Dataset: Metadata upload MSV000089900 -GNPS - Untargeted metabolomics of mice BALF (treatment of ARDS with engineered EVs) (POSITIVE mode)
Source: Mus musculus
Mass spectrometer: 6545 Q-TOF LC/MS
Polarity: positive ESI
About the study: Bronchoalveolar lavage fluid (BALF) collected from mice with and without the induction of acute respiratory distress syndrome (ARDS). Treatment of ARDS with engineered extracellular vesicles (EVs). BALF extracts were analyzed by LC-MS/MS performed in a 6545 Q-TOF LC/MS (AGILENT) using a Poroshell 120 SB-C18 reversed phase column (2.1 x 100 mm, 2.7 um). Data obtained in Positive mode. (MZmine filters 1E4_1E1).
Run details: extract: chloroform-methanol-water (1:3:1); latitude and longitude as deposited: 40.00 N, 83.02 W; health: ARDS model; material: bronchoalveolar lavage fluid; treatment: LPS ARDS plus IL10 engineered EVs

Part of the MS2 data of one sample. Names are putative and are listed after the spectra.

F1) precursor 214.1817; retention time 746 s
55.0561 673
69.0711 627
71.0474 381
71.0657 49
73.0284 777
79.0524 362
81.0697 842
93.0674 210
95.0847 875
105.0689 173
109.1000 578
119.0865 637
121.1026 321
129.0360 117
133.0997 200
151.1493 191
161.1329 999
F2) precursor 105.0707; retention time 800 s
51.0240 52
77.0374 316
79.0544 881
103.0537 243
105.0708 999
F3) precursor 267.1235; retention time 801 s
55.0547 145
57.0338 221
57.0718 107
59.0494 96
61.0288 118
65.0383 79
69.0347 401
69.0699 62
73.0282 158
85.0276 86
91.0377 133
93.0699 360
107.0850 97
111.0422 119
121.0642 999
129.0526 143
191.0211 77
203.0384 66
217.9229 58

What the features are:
F1 (214.1817): Composition C12H24NO2+; not identified further. (p = 0.99).
Assigned peaks: 69.0711: C5H9+; 73.0284: C3H5O2+; 81.0697: C6H9+; 95.0847: C7H11+; 105.0689: C8H9+; 119.0865: C9H11+ (C3H13NO2 lost); 121.1026: C9H13+ (C3H11NO2 lost); 151.1493: C11H19+ (CH5NO2 lost); 161.1329: C12H17+ (2 H2O + NH3 lost)
Ranked candidates for C12H20O2 [M+NH4]+: 0.07 [(E)-non-6-enyl] prop-2-enoate, C=CC(=O)OCCCCCC=CCC; 0.93 other
F2 (105.0707): Composition C8H9+; not identified further. (p = 0.99).
Assigned peaks: 51.0240: C4H3+ (C4H6 lost); 79.0544: C6H7+ (C2H2 lost); 105.0708: C8H9+ precursor
F3 (267.1235): Composition C14H19O5+; not identified further. (p = 1.00).
Assigned peaks: 55.0547: C4H7+; 57.0338: C3H5O+; 59.0494: C3H7O+; 61.0288: C2H5O2+; 65.0383: C5H5+; 69.0347: C4H5O+; 69.0699: C5H9+; 73.0282: C3H5O2+; 85.0276: C4H5O2+; 93.0699: C7H9+; 107.0850: C8H11+; 121.0642: C8H9O+
Ranked candidates for C14H20O6 [M+H-H2O]+: 0.06 Cc1ccc(C2OC(CO)C(O)C(C(O)CO)O2)cc1; 0.06 Cc1ccc(C2OCC(O)C(C(O)C(O)CO)O2)cc1; 0.88 other
